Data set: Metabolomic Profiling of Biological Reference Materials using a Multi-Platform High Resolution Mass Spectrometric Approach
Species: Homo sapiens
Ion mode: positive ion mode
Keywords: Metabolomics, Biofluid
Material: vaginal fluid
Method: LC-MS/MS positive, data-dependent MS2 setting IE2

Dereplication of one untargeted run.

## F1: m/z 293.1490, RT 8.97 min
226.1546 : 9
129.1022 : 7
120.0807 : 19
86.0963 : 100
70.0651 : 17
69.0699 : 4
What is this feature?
The ion is C15H21N2O4+.
Assigned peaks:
- 69.0699 C5H9+
- 70.0651 C4H8N+
- 86.0963 C5H12N+
- 120.0807 C8H10N+
- 129.1022 C6H13N2O+

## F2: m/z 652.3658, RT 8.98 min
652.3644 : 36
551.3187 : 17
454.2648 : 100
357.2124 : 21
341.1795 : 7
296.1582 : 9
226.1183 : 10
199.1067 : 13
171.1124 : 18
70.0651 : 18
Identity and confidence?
Likely formula C30H49N7O9 ([M+H]+, ion C30H50N7O9+). Class: Polypeptides.
Assigned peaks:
- 70.0651 C4H8N+
- 171.1124 C8H15N2O2+
- 199.1067 C9H15N2O3+
- 226.1183 C10H16N3O3+
- 341.1795 C14H29O9+
- 454.2648 C21H36N5O6+
- 551.3187 C26H43N6O7+
- 652.3644 precursor

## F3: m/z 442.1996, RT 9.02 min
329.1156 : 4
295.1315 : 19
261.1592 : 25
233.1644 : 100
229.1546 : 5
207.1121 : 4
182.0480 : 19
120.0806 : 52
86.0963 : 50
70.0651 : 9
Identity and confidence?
Likely formula C20H31N3O6S ([M+H]+, ion C20H32N3O6S+).
Assigned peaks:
- 70.0651 C4H8N+
- 86.0963 C5H12N+
- 120.0806 C8H10N+
- 182.0480 C5H12NO4S+
- 207.1121 C11H15N2O2+
- 229.1546 C11H21N2O3+
- 233.1644 C14H21N2O+
- 261.1592 C15H21N2O2+
- 329.1156 C14H21N2O5S+

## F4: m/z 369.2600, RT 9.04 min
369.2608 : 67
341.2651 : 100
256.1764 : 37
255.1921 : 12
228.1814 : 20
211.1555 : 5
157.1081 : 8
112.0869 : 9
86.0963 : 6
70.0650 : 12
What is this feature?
Formula only (level 4): C17H32N6O3, [M+H]+.
Assigned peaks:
- 70.0650 C4H8N+
- 86.0963 C5H12N+
- 112.0869 C5H10N3+
- 157.1081 C6H13N4O+
- 211.1555 C10H19N4O+
- 228.1814 C10H22N5O+
- 255.1921 C11H23N6O+
- 256.1764 C11H22N5O2+
- 341.2651 C16H33N6O2+ loss of CO
- 369.2608 precursor

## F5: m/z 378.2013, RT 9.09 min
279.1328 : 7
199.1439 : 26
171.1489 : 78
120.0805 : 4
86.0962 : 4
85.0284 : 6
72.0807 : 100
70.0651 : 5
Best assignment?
The ion is C19H28N3O5+. This ion alone may not settle the call.
Assigned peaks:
- 70.0651 C4H8N+
- 72.0807 C4H10N+
- 85.0284 C4H5O2+
- 86.0962 C5H12N+
- 120.0805 C8H10N+
- 171.1489 C9H19N2O+
- 199.1439 C10H19N2O2+
- 279.1328 C14H19N2O4+ loss of C5H9NO

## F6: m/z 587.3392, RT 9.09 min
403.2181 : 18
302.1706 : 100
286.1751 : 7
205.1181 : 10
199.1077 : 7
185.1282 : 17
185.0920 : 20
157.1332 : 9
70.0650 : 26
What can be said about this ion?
Likely formula C26H46N6O9 ([M+H]+, ion C26H47N6O9+). Class: Polypeptides.
Assigned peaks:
- 70.0650 C4H8N+
- 157.1332 C8H17N2O+
- 185.0920 C8H13N2O3+
- 185.1282 C9H17N2O2+
- 199.1077 C9H15N2O3+
- 205.1181 C8H17N2O4+
- 286.1751 C13H24N3O4+
- 302.1706 C13H24N3O5+
- 403.2181 C17H31N4O7+

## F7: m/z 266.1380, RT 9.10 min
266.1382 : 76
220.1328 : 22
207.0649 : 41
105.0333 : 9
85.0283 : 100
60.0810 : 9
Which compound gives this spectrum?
[M]+ of Benzoyl-carnitine (C14H20NO4); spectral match. C[N+](C)(C)CC(CC(=O)O)OC(=O)c1ccccc1.
Assigned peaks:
- 60.0810 C3H10N+ protonated trimethylamine
- 85.0283 C4H5O2+ acylcarnitine marker
- 105.0333 C7H5O+ benzoyl
- 207.0649 C11H11O4+ (piece *CC(CC(=O)O)OC(=O)c1ccccc1)
- 266.1382 precursor

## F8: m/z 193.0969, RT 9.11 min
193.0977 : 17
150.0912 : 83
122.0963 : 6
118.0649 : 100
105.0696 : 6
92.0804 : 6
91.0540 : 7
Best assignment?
The ion is C10H13N2O2+.
Chance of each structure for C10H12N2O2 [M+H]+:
- COC1NC(=O)NC1c1ccccc1 (in silico) 0.11
- none of these 0.89
Assigned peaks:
- 91.0540 C7H7+
- 105.0696 C8H9+ loss of C2H4N2O2
- 118.0649 C8H8N+ loss of C2H5NO2
- 122.0963 C8H12N+ loss of C2HNO2
- 150.0912 C9H12NO+ loss of HNCO
- 193.0977 precursor

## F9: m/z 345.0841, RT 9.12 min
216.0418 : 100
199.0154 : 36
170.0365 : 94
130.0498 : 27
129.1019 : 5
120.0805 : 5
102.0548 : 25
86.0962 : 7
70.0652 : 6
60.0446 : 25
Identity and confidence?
Likely formula C14H17ClN2O6 ([M+H]+, ion C14H18ClN2O6+).
Chance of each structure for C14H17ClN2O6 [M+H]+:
- CC(=O)NC(CO)C(=O)NC(Cc1ccc(O)c(Cl)c1)C(=O)O (in silico) 0.20
- none of these 0.80
Assigned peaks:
- 60.0446 C2H6NO+
- 70.0652 C4H8N+
- 86.0962 C5H12N+
- 102.0548 C4H8NO2+
- 120.0805 C8H10N+
- 129.1019 C6H13N2O+
- 130.0498 C5H8NO3+
- 170.0365 C8H9ClNO+
- 199.0154 C9H8ClO3+
- 216.0418 C9H11ClNO3+

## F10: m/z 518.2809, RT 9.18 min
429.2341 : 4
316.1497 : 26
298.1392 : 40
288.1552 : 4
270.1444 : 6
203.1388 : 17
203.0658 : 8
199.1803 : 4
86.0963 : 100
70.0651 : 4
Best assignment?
Likely formula C22H39N5O9 ([M+H]+, ion C22H40N5O9+).
Assigned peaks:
- 70.0651 C4H8N+
- 86.0963 C5H12N+
- 199.1803 C11H23N2O+
- 203.0658 C7H11N2O5+
- 203.1388 C9H19N2O3+
- 270.1444 C12H20N3O4+
- 288.1552 C12H22N3O5+
- 298.1392 C13H20N3O5+
- 316.1497 C13H22N3O6+
- 429.2341 C19H33N4O7+ loss of C3H7NO2

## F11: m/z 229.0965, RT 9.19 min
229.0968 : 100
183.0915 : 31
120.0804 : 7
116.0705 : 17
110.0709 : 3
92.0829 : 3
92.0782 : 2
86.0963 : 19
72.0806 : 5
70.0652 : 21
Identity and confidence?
Likely formula C13H12N2O2 ([M+H]+, ion C13H13N2O2+).
Chance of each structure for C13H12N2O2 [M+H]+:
- CC1=NC(C(=O)O)Cc2c1[nH]c1ccccc21 0.43
- 2-[1-(2-cyanoethyl)indol-3-yl]acetic acid, N#CCCn1cc(CC(=O)O)c2ccccc21 0.03
- none of these 0.54
Assigned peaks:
- 70.0652 C4H8N+
- 120.0804 C8H10N+
- 183.0915 C12H11N2+ loss of CH2O2
- 229.0968 precursor

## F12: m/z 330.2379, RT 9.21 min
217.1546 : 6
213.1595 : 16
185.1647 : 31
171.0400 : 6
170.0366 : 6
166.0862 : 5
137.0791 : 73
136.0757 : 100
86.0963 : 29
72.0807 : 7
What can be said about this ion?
Likely formula C16H31N3O4 ([M+H]+, ion C16H32N3O4+).
Assigned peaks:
- 72.0807 C4H10N+
- 86.0963 C5H12N+
- 136.0757 C8H10NO+
- 166.0862 C9H12NO2+
- 171.0400 C6H7N2O4+
- 185.1647 C10H21N2O+
- 213.1595 C11H21N2O2+
- 217.1546 C10H21N2O3+

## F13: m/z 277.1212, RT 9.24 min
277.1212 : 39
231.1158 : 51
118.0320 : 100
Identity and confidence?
Likely formula C11H20N2O4S ([M+H]+, ion C11H21N2O4S+).
Assigned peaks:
- 118.0320 C4H8NOS+
- 231.1158 C10H19N2O2S+ loss of CH2O2
- 277.1212 precursor

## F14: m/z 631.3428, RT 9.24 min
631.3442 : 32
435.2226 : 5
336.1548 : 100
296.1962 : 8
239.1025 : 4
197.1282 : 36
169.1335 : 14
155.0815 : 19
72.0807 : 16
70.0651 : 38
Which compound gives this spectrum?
Likely formula C31H46N6O8 ([M+H]+, ion C31H47N6O8+).
Chance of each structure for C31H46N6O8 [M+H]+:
- CC(C)C(N)C(=O)N1CCCC1C(=O)NC(C(=O)N1CCCC1C(=O)NCC(=O)NC(Cc1ccc(O)cc1)C(=O)O)C(C)C (in silico) 0.15
- none of these 0.85
Assigned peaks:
- 70.0651 C4H8N+
- 72.0807 C4H10N+
- 155.0815 C7H11N2O2+
- 169.1335 C9H17N2O+
- 197.1282 C10H17N2O2+
- 239.1025 C11H15N2O4+
- 296.1962 C15H26N3O3+
- 336.1548 C16H22N3O5+
- 435.2226 C21H31N4O6+
- 631.3442 precursor

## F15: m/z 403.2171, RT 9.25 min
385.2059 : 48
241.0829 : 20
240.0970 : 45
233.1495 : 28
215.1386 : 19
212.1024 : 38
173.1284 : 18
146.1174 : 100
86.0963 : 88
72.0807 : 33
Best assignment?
Likely formula C17H30N4O7 ([M+H]+, ion C17H31N4O7+).
Assigned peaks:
- 72.0807 C4H10N+
- 86.0963 C5H12N+
- 146.1174 C7H16NO2+
- 173.1284 C8H17N2O2+
- 212.1024 C9H14N3O3+
- 215.1386 C10H19N2O3+
- 233.1495 C10H21N2O4+
- 240.0970 C10H14N3O4+

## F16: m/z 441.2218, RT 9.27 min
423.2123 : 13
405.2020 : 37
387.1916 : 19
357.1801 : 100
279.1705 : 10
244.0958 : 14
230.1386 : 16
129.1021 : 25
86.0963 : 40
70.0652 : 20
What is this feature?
Likely formula C21H32N2O8 ([M+H]+, ion C21H33N2O8+).
Assigned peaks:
- 70.0652 C4H8N+
- 86.0963 C5H12N+
- 129.1021 C6H13N2O+
- 230.1386 C11H20NO4+
- 279.1705 C15H23N2O3+
- 357.1801 C20H25N2O4+ loss of CH8O4
- 387.1916 C21H27N2O5+ loss of 3 H2O
- 405.2020 C21H29N2O6+ loss of 2 H2O
- 423.2123 C21H31N2O7+ loss of H2O

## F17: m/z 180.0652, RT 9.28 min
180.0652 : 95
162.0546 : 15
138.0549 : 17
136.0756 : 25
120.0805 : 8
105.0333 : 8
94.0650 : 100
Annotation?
Level 2: 4-Acetamidobenzoic acid | C9H9NO3 | [M+H]+ | CC(=O)Nc1ccc(C(=O)O)cc1.
Assigned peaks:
- 94.0650 C6H8N+ loss of C3H2O3
- 136.0756 C8H10NO+ loss of CO2
- 138.0549 C7H8NO2+ loss of C2H2O
- 162.0546 C9H8NO2+ loss of H2O
- 180.0652 precursor

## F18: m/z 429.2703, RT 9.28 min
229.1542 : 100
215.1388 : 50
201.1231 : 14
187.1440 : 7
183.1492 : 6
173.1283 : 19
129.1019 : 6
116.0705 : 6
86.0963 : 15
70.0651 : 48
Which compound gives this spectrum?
Likely formula C20H36N4O6 ([M+H]+, ion C20H37N4O6+).
Chance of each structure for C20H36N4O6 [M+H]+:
- CCC(C)C(NC(=O)C1CCCN1C(=O)C(NC(=O)C(N)C(C)O)C(C)C)C(=O)O (in silico) 0.09
- CC(C)CC(NC(=O)C1CCCN1C(=O)C(NC(=O)C(N)C(C)O)C(C)C)C(=O)O (in silico) 0.03
- none of these 0.88
Assigned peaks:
- 70.0651 C4H8N+
- 86.0963 C5H12N+
- 116.0705 C5H10NO2+
- 129.1019 C6H13N2O+
- 173.1283 C8H17N2O2+
- 183.1492 C10H19N2O+
- 187.1440 C9H19N2O2+
- 201.1231 C9H17N2O3+
- 215.1388 C10H19N2O3+
- 229.1542 C11H21N2O3+

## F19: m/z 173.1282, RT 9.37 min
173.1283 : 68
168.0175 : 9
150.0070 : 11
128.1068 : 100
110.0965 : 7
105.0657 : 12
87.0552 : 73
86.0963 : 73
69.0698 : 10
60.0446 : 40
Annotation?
The ion is C8H17N2O2+. May be an in-source fragment.
Assigned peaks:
- 60.0446 C2H6NO+
- 69.0698 C5H9+
- 86.0963 C5H12N+ loss of C3H5NO2
- 87.0552 C3H7N2O+ loss of C5H10O
- 105.0657 C3H9N2O2+ loss of C5H8
- 110.0965 C7H12N+ loss of CH5NO2
- 128.1068 C7H14NO+ loss of CH3NO
- 173.1283 precursor

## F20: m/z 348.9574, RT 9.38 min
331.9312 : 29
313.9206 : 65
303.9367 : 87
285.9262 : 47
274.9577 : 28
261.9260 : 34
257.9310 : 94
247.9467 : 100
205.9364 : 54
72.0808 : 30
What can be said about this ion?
Likely formula C11H10BrClN2O4 ([M+H]+, ion C11H11BrClN2O4+).
Assigned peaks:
- 205.9364 C6H6BrClN+
- 247.9467 C8H8BrClNO+
- 257.9310 C9H6BrClNO+ loss of C2H5NO3
- 261.9260 C8H6BrClNO2+ loss of C3H5NO2
- 274.9577 C9H9BrClN2O+ loss of C2H2O3
- 285.9262 C10H6BrClNO2+ loss of CH5NO2
- 303.9367 C10H8BrClNO3+ loss of CH3NO
- 313.9206 C11H6BrClNO3+ loss of H2O + NH3
- 331.9312 C11H8BrClNO4+ loss of NH3

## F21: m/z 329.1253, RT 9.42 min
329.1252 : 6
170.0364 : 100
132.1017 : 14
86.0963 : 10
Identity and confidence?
Likely formula C15H21ClN2O4 ([M+H]+, ion C15H22ClN2O4+).
Chance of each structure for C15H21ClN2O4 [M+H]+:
- CC(C)CC(NC(=O)C(N)Cc1ccc(O)c(Cl)c1)C(=O)O (in silico) 0.06
- CCC(C)C(NC(=O)C(N)Cc1ccc(O)c(Cl)c1)C(=O)O (in silico) 0.05
- none of these 0.89
Assigned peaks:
- 86.0963 C5H12N+
- 132.1017 C6H14NO2+
- 170.0364 C8H9ClNO+
- 329.1252 precursor

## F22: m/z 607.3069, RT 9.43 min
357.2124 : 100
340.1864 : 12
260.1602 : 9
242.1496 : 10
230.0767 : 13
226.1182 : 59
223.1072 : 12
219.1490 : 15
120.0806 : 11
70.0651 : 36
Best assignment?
Likely formula C28H42N6O9 ([M+H]+, ion C28H43N6O9+).
Assigned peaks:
- 70.0651 C4H8N+
- 120.0806 C8H10N+
- 219.1490 C13H19N2O+
- 223.1072 C11H15N2O3+
- 226.1182 C10H16N3O3+
- 230.0767 C8H12N3O5+
- 242.1496 C11H20N3O3+
- 260.1602 C11H22N3O4+
- 340.1864 C16H26N3O5+

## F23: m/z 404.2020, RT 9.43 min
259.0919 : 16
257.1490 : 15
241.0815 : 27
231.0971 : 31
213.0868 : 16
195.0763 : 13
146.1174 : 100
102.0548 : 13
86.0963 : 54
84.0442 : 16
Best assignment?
Likely formula C17H29N3O8 ([M+H]+, ion C17H30N3O8+).
Chance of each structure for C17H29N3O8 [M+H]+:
- COC(=O)C(CC(C)C)NC(=O)C(CCC(=O)O)NC(=O)C(N)CCC(=O)O (in silico) 0.16
- CCC(C)C(NC(=O)C(CCC(=O)O)NC(=O)C(N)CCC(=O)O)C(=O)OC (in silico) 0.04
- none of these 0.80
Assigned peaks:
- 84.0442 C4H6NO+
- 86.0963 C5H12N+
- 102.0548 C4H8NO2+
- 146.1174 C7H16NO2+
- 195.0763 C9H11N2O3+
- 213.0868 C9H13N2O4+
- 231.0971 C9H15N2O5+
- 241.0815 C10H13N2O5+
- 257.1490 C12H21N2O4+
- 259.0919 C10H15N2O6+

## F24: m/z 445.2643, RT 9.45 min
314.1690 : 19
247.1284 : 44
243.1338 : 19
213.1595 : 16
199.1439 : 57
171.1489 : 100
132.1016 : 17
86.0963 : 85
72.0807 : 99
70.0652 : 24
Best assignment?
Likely formula C20H36N4O7 ([M+H]+, ion C20H37N4O7+).
Chance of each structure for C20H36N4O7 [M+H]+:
- CCC(C)C(NC(=O)C(CC(=O)O)NC(=O)C(NC(=O)C(N)C(C)C)C(C)C)C(=O)O (in silico) 0.09
- CCC(C)C(NC(=O)C(NC(=O)C(N)C(C)C)C(C)C)C(=O)NC(CC(=O)O)C(=O)O 0.06
- CC(C)CC(NC(=O)C(CC(=O)O)NC(=O)C(NC(=O)C(N)C(C)C)C(C)C)C(=O)O (in silico) 0.05
- none of these 0.80
Assigned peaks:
- 70.0652 C4H8N+
- 72.0807 C4H10N+
- 86.0963 C5H12N+
- 132.1016 C6H14NO2+
- 171.1489 C9H19N2O+
- 199.1439 C10H19N2O2+
- 213.1595 C11H21N2O2+
- 243.1338 C11H19N2O4+
- 247.1284 C10H19N2O5+

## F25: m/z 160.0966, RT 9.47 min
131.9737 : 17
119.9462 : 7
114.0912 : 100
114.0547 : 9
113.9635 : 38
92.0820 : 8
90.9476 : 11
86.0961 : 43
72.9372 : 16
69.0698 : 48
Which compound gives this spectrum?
Likely formula C7H13NO3 ([M+H]+, ion C7H14NO3+).
Chance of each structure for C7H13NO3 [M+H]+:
- 2-formamido-3-methylpentanoic acid, CCC(C)C(NC=O)C(=O)O 0.32
- 2-formamido-4-methylpentanoic acid, CC(C)CC(NC=O)C(=O)O 0.12
- none of these 0.56
Assigned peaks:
- 69.0698 C5H9+ loss of C2H5NO3
- 86.0961 C5H12N+ loss of C2H2O3
- 114.0547 C5H8NO2+ loss of C2H6O
- 114.0912 C6H12NO+ loss of CH2O2

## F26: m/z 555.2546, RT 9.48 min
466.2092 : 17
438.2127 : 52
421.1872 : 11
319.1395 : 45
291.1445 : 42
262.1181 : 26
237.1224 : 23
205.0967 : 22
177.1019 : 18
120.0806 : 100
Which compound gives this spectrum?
Likely formula C27H34N6O7 ([M+H]+, ion C27H35N6O7+). Class: Polypeptides.
Assigned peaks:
- 120.0806 C8H10N+
- 177.1019 C10H13N2O+
- 205.0967 C11H13N2O2+
- 237.1224 C12H17N2O3+
- 262.1181 C13H16N3O3+
- 319.1395 C15H19N4O4+
- 421.1872 C23H25N4O4+
- 438.2127 C23H28N5O4+

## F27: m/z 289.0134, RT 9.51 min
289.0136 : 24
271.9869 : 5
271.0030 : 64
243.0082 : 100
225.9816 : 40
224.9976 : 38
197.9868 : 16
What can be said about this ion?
Likely formula C11H10Cl2N2O3 ([M+H]+, ion C11H11Cl2N2O3+). Class: Indoles and derivatives.
Assigned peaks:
- 197.9868 C9H6Cl2N+ loss of C2H5NO3
- 224.9976 C10H7Cl2N2+ loss of CH2O2 + H2O
- 225.9816 C10H6Cl2NO+ loss of CH5NO2
- 243.0082 C10H9Cl2N2O+ loss of CH2O2
- 271.0030 C11H9Cl2N2O2+ loss of H2O
- 271.9869 C11H8Cl2NO3+ loss of NH3
- 289.0136 precursor

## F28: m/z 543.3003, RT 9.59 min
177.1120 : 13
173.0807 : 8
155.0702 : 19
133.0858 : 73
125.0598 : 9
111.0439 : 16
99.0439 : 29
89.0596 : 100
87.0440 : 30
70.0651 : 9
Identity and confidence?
Likely formula C24H46O13 ([M+H]+, ion C24H47O13+).
Chance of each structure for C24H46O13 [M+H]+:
- OCCOCCOCCOCCOCCOC1COC2C(OCCOCCOCCOCCO)COC12 (in silico) 0.09
- O=C(O)CCCCC(=O)OCCOCCOCCOCCOCCOCCOCCOCCOCCO 0.04
- none of these 0.87
Assigned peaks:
- 87.0440 C4H7O2+
- 89.0596 C4H9O2+
- 99.0439 C5H7O2+
- 111.0439 C6H7O2+
- 125.0598 C7H9O2+
- 133.0858 C6H13O3+
- 155.0702 C8H11O3+
- 173.0807 C8H13O4+
- 177.1120 C8H17O4+

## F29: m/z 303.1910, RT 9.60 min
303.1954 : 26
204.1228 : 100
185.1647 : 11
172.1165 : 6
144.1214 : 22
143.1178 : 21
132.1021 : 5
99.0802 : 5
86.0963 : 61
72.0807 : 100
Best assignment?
Likely formula C14H26N2O5 ([M+H]+, ion C14H27N2O5+).
Assigned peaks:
- 72.0807 C4H10N+
- 86.0963 C5H12N+
- 99.0802 C6H11O+
- 132.1021 C6H14NO2+
- 143.1178 C7H15N2O+
- 185.1647 C10H21N2O+
- 204.1228 C9H18NO4+ loss of C5H9NO

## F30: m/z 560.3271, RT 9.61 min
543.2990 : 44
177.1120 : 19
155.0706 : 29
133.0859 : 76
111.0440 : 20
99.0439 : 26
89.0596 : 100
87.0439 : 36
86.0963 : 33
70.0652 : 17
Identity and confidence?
The ion is C24H50NO13+.
Assigned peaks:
- 87.0439 C4H7O2+
- 89.0596 C4H9O2+
- 99.0439 C5H7O2+
- 111.0440 C6H7O2+
- 133.0859 C6H13O3+
- 155.0706 C8H11O3+
- 177.1120 C8H17O4+
- 543.2990 C24H47O13+ loss of NH3

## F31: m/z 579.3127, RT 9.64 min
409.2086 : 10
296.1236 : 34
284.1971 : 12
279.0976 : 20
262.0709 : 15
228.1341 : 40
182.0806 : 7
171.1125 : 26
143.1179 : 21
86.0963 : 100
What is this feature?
Likely formula C27H42N6O8 ([M+H]+, ion C27H43N6O8+).
Assigned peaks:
- 86.0963 C5H12N+
- 143.1179 C7H15N2O+
- 171.1125 C8H15N2O2+
- 182.0806 C9H12NO3+
- 228.1341 C10H18N3O3+
- 262.0709 C13H12NO5+
- 284.1971 C14H26N3O3+
- 296.1236 C13H18N3O5+
- 409.2086 C19H29N4O6+

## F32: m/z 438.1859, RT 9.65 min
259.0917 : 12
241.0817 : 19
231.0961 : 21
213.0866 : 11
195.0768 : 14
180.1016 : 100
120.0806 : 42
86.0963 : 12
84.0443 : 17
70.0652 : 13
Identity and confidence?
Likely formula C20H27N3O8 ([M+H]+, ion C20H28N3O8+).
Chance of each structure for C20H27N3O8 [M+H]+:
- COC(=O)C(Cc1ccccc1)NC(=O)C(CCC(=O)O)NC(=O)C(N)CCC(=O)O (in silico) 0.23
- none of these 0.77
Assigned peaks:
- 70.0652 C4H8N+
- 84.0443 C4H6NO+
- 86.0963 C5H12N+
- 120.0806 C8H10N+
- 180.1016 C10H14NO2+
- 195.0768 C9H11N2O3+
- 213.0866 C9H13N2O4+
- 241.0817 C10H13N2O5+
- 259.0917 C10H15N2O6+

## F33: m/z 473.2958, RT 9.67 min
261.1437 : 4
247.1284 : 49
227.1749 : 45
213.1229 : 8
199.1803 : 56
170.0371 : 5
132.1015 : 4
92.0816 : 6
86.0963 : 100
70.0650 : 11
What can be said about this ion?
Likely formula C22H40N4O7 ([M+H]+, ion C22H41N4O7+).
Assigned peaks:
- 70.0650 C4H8N+
- 86.0963 C5H12N+
- 132.1015 C6H14NO2+
- 199.1803 C11H23N2O+
- 213.1229 C10H17N2O3+
- 227.1749 C12H23N2O2+
- 247.1284 C10H19N2O5+
- 261.1437 C11H21N2O5+

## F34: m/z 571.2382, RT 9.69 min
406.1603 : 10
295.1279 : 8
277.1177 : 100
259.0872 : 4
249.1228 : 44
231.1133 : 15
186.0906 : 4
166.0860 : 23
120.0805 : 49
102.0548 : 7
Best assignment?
Likely formula C28H34N4O9 ([M+H]+, ion C28H35N4O9+).
Chance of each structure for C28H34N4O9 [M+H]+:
- NC(Cc1ccccc1)C(=O)NC(CCC(=O)O)C(=O)NC(CCC(=O)O)C(=O)NC(Cc1ccccc1)C(=O)O (in silico) 0.15
- none of these 0.85
Assigned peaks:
- 102.0548 C4H8NO2+
- 120.0805 C8H10N+
- 166.0860 C9H12NO2+
- 186.0906 C12H12NO+
- 231.1133 C13H15N2O2+
- 249.1228 C13H17N2O3+
- 277.1177 C14H17N2O4+
- 295.1279 C14H19N2O5+
- 406.1603 C19H24N3O7+

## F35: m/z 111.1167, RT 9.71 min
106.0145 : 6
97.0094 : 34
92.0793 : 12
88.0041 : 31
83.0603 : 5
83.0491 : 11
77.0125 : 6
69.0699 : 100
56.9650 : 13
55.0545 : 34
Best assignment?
The ion is C8H15+.
Assigned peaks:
- 55.0545 C4H7+ loss of C4H8
- 69.0699 C5H9+ loss of C3H6

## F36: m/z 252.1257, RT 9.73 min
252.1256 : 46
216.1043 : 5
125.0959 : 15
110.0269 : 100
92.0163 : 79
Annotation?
Formula C10H21NO4S ([M+H]+), rings plus double bonds: 1. No structure assigned.
Assigned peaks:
- 92.0163 C2H6NOS+
- 110.0269 C2H8NO2S+
- 125.0959 C8H13O+
- 216.1043 C10H18NO2S+ loss of 2 H2O
- 252.1256 precursor

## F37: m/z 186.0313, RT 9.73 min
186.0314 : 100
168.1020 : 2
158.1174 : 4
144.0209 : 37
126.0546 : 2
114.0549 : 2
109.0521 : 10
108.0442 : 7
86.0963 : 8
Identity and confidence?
Likely formula C8H8ClNO2 ([M+H]+, ion C8H9ClNO2+).
Chance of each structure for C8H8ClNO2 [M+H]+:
- N-(3-chloro-4-hydroxyphenyl)acetamide, CC(=O)Nc1ccc(O)c(Cl)c1 0.41
- none of these 0.59
Assigned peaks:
- 108.0442 C6H6NO+ loss of C2H3ClO
- 109.0521 C6H7NO+•
- 114.0549 C5H8NO2+ loss of C3HCl
- 126.0546 C6H8NO2+ loss of C2HCl
- 144.0209 C6H7ClNO+ loss of C2H2O
- 186.0314 precursor

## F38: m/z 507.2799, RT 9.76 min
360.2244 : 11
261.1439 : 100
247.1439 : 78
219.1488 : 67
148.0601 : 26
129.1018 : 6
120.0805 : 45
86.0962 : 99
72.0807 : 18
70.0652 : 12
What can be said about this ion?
Likely formula C25H38N4O7 ([M+H]+, ion C25H39N4O7+).
Chance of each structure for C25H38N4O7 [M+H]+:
- CC(C)CC(NC(=O)C(NC(=O)C(N)Cc1ccccc1)C(C)C)C(=O)NC(CCC(=O)O)C(=O)O (in silico) 0.18
- CCC(C)C(NC(=O)C(NC(=O)C(N)Cc1ccccc1)C(C)C)C(=O)NC(CCC(=O)O)C(=O)O (in silico) 0.03
- none of these 0.79
Assigned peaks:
- 70.0652 C4H8N+
- 72.0807 C4H10N+
- 86.0962 C5H12N+
- 120.0805 C8H10N+
- 129.1018 C6H13N2O+
- 148.0601 C5H10NO4+
- 219.1488 C13H19N2O+
- 247.1439 C14H19N2O2+
- 261.1439 C11H21N2O5+
